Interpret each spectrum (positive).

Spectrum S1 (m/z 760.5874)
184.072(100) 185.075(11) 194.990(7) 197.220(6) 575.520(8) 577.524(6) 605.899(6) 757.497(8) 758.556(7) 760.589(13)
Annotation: Lipid: PC 34:1 (C42H82NO8P, [M+H]+). Retention 853 s.
Peaks: 184.072: C5H15NO4P+ | 760.589: C42H83NO8P+ (precursor)

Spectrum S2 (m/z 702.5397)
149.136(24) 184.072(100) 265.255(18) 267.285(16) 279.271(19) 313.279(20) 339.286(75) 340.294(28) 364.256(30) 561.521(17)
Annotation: Composition C39H77NO7P+; not identified further. Retention 826 s.
Peaks: 184.072: C5H15NO4P+ | 339.286: C21H39O3+ | 561.521: C37H69O3+

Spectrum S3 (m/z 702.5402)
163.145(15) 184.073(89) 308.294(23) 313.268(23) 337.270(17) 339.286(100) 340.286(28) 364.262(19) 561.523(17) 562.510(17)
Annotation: Best ion formula, uncertain: C39H77NO7P+. Class: Glycerophospholipids. Retention 829 s.
Peaks: 184.073: C5H15NO4P+ | 308.294: C20H38NO+ | 337.270: C21H37O3+ | 339.286: C21H39O3+ | 340.286: C20H38NO3+ | 561.523: C37H69O3+

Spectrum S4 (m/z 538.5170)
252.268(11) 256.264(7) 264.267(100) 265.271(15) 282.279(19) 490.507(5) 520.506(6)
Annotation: Cer 18:1;O2/16:0, C34H67NO3, [M+H]+; ceramide by its class-specific fragments. Retention 825 s.
Peaks: 252.268: C17H34N+ | 256.264: C16H34NO+ | 264.267: C18H34N+ | 282.279: C18H36NO+ | 520.506: C34H66NO2+

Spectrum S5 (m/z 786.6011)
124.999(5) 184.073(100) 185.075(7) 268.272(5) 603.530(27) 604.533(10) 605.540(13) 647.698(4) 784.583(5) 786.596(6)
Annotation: PC 36:2, C44H84NO8P, [M+H]+; phosphatidylcholine by its class-specific fragments. Retention 839 s.
Peaks: 124.999: C2H6O4P+ | 184.073: C5H15NO4P+ | 603.530: C39H71O4+ | 786.596: C44H85NO8P+ (precursor)

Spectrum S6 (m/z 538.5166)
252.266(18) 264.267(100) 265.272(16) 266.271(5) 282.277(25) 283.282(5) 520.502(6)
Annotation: Fragments are those of a ceramide. Mass fits Cer 18:1;O2/16:0, C34H67NO3, as [M+H]+. Retention 826 s.
Peaks: 252.266: C17H34N+ | 264.267: C18H34N+ | 282.277: C18H36NO+

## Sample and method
Species: Homo sapiens
Mass spectrometer: maXis
Study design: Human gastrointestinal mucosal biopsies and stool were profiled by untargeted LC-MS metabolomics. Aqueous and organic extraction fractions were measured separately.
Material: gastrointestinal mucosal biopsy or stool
Method: aqueous extract, maXis
Data set: Human dataset
Accession: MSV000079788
